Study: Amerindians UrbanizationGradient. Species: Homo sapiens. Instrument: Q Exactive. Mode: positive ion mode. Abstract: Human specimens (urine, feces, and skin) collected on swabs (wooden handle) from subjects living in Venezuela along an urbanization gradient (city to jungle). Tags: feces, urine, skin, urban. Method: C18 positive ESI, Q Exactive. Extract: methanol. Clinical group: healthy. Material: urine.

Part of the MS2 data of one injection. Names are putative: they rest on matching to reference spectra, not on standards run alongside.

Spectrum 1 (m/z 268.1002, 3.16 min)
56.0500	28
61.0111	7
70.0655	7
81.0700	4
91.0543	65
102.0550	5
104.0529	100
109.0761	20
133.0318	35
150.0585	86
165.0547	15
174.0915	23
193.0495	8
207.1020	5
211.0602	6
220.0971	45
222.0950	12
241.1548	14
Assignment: C13H17NO3S, [M+H]+: CSCCC(NC(=O)Cc1ccccc1)C(=O)O or an isomer (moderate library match).

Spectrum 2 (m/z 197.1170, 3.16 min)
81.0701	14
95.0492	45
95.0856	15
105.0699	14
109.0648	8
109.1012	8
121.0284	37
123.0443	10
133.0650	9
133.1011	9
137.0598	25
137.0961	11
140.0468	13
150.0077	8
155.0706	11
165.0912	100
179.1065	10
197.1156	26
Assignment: Composition C11H17O3+; not identified further. Confidence 1.00.

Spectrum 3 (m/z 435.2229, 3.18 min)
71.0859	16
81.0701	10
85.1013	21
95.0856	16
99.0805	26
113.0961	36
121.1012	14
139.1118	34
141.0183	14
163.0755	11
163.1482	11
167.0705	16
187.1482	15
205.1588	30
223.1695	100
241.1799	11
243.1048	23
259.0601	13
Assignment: Likely formula C20H34O10 ([M+H]+, ion C20H35O10+). Likely class: Fatty Acyls. Confidence 0.90.

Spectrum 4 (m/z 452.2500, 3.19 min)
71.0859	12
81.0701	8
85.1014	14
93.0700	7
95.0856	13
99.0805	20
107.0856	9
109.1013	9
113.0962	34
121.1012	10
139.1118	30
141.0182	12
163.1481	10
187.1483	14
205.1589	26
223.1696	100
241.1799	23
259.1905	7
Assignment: Likely formula C20H34O10 ([M+NH4]+, ion C20H38NO10+). Confidence 0.95.

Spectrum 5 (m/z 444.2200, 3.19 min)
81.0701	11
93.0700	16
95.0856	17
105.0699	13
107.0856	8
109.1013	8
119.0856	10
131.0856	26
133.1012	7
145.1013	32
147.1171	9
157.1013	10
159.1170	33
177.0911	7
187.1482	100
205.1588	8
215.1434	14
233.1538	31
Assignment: Likely formula C21H30O9 ([M+NH4]+, ion C21H34NO9+). Confidence 0.99.

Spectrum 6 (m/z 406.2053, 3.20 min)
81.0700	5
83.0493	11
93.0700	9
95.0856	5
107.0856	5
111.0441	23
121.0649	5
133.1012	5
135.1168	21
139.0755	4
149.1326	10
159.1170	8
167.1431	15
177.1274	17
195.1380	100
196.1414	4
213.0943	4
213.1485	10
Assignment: Likely formula C18H28O9 ([M+NH4]+, ion C18H32NO9+). Confidence 0.98.

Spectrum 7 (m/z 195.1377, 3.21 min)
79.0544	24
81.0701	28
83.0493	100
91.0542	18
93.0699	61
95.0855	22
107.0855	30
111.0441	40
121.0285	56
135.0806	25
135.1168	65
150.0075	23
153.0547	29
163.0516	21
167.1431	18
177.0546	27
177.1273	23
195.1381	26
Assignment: Composition C12H19O2+; not identified further. Confidence 1.00.

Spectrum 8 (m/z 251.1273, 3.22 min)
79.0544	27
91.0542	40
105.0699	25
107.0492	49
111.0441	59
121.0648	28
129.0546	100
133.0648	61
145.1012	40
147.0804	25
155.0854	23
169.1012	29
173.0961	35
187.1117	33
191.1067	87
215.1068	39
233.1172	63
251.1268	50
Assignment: Composition C14H19O4+; not identified further. Confidence 0.99.

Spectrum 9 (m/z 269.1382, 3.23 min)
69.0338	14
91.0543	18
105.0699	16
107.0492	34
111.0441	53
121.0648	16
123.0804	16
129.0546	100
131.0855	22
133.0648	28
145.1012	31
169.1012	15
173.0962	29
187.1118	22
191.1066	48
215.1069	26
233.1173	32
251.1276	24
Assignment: Likely formula C14H20O5 ([M+H]+, ion C14H21O5+). Confidence 0.81.

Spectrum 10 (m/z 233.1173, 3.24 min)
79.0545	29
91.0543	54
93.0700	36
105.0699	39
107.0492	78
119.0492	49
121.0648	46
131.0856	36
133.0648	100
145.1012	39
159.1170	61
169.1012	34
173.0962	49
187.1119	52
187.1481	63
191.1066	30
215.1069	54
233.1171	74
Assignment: Composition C14H17O3+; not identified further. Confidence 1.00.

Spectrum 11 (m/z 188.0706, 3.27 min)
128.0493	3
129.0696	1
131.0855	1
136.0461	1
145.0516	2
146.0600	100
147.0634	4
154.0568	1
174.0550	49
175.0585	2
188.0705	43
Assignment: Composition C11H10NO2+; not identified further. Confidence 1.00.

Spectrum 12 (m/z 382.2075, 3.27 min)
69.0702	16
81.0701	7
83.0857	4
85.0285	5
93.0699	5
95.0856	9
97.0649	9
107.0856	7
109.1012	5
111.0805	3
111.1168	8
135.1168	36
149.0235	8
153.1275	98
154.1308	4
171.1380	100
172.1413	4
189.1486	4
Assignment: Likely formula C16H28O9 ([M+NH4]+, ion C16H32NO9+). Confidence 0.97.

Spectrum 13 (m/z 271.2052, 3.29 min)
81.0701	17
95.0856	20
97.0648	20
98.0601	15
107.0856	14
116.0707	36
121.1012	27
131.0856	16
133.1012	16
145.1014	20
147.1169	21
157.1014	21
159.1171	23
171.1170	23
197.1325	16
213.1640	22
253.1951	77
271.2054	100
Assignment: Composition C19H27O+; not identified further. Likely class: Steroids and steroid derivatives. Confidence 0.98.

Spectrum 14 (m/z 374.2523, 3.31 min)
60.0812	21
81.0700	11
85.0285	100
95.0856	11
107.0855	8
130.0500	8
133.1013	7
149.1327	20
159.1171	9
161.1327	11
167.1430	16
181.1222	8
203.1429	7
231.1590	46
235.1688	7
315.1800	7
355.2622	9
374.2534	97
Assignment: Lipid: CAR 12:1;O2 (C19H35NO6, [M+H]+).

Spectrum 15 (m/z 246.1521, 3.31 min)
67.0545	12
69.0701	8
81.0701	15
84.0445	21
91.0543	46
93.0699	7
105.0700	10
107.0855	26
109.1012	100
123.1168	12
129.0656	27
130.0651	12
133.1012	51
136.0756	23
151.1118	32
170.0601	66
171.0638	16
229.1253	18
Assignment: Composition C12H24NO2S+; not identified further. Confidence 0.97.

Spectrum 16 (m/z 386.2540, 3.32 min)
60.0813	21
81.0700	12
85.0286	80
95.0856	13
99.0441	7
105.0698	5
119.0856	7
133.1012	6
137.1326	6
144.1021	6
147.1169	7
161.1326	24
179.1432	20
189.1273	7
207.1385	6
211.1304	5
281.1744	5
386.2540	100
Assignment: acylcarnitine; CAR 13:2;O2; C20H35NO6; [M+H]+. The places of the oxygens and of any double bond are not determined.

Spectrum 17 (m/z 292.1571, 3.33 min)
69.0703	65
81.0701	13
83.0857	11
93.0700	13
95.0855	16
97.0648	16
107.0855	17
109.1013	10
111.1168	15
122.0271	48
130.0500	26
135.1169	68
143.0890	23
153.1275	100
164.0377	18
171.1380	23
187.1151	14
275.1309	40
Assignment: Composition C13H26NO4S+; not identified further. Likely class: Carboxylic acids and derivatives. Confidence 0.99.

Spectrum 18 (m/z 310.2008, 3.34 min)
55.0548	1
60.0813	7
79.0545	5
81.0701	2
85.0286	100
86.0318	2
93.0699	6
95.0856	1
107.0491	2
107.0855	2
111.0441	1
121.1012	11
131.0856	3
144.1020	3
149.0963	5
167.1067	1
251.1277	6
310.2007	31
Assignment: CAR 10:3, C17H27NO4, [M+H]+; acylcarnitine by its class-specific fragments.

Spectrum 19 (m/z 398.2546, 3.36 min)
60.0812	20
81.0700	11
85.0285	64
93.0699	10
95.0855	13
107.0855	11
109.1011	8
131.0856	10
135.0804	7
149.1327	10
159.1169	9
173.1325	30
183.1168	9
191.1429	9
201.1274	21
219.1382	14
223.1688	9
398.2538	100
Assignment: acylcarnitine; CAR 14:3;O2; C21H35NO6; [M+H]+.

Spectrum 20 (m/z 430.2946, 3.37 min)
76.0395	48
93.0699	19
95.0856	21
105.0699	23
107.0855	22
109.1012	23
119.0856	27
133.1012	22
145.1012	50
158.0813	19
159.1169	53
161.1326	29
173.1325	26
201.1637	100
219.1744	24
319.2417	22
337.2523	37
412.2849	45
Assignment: Composition C26H40NO4+; not identified further. Likely class: Steroids and steroid derivatives. Confidence 1.00.

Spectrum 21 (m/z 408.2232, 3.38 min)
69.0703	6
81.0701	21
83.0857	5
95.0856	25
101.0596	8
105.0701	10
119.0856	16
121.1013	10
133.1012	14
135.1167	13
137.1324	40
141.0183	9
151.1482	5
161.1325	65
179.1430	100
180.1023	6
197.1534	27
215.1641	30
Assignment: Likely formula C18H30O9 ([M+NH4]+, ion C18H34NO9+). Confidence 0.97.

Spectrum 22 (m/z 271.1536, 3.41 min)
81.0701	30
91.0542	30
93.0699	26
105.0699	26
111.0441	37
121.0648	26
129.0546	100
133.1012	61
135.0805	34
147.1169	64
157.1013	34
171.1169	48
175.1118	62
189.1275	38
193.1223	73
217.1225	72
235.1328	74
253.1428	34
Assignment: Composition C14H23O5+; not identified further. Confidence 0.93.

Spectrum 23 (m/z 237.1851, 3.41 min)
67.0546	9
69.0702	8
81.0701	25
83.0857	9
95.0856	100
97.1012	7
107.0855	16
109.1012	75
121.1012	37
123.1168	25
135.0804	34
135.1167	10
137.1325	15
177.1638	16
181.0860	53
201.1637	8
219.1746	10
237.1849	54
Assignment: Composition C15H25O2+; not identified further. Confidence 1.00.

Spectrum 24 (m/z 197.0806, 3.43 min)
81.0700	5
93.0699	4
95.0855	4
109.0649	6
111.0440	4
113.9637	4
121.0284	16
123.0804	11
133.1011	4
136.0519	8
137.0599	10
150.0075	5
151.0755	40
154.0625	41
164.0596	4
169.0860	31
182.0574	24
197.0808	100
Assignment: Likely formula C10H12O4 ([M+H]+, ion C10H13O4+). Confidence 0.96.
Chance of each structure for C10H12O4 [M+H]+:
2,6-dimethoxy-3,5-dimethylcyclohexa-2,5-diene-1,4-dione, COC1=C(C)C(=O)C(C)=C(OC)C1=O (0.07)
Aurantiogliocladin, COC1=C(OC)C(=O)C(C)=C(C)C1=O (0.05)
4,5-dimethoxy-3,6-dimethylcyclohexa-3,5-diene-1,2-dione, COC1=C(C)C(=O)C(=O)C(C)=C1OC (0.04)
none of these (0.84)

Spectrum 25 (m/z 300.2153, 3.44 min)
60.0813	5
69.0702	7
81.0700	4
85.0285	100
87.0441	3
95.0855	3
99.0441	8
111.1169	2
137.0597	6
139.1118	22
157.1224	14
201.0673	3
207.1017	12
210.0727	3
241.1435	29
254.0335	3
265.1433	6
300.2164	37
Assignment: Lipid: CAR 9:1 (C16H29NO4, [M+H]+).

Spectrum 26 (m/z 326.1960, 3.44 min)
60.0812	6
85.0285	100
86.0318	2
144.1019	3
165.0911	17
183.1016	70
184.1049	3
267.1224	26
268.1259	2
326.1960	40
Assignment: [M+H]+ of CAR 10:3;O, C17H27NO5 (rule-based lipid annotation).

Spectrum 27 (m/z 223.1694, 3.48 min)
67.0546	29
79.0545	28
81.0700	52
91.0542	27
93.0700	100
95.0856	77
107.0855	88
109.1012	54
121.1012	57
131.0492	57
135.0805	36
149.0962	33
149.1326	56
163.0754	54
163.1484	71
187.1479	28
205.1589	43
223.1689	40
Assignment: Composition C14H23O2+; not identified further. Confidence 1.00.

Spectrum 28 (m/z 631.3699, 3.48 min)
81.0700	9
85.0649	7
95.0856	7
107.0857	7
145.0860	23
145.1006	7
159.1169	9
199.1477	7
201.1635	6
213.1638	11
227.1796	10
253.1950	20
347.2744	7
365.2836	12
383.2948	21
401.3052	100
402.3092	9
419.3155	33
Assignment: Likely formula C32H54O12 ([M+H]+, ion C32H55O12+). Likely class: Steroids and steroid derivatives. Confidence 0.93.

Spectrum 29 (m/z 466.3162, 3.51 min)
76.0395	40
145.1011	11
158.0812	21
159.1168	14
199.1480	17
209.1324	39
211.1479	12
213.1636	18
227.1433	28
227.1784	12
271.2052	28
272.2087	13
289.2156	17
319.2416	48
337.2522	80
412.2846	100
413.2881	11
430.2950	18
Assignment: Level 2: glycocholic acid | C26H43NO6 | [M+H]+ | CC(CCC(=O)NCC(=O)O)C1CCC2C3C(O)CC4CC(O)CCC4(C)C3CC(O)C12C. (Lipids and lipid-like molecules / Steroids and steroid derivatives)
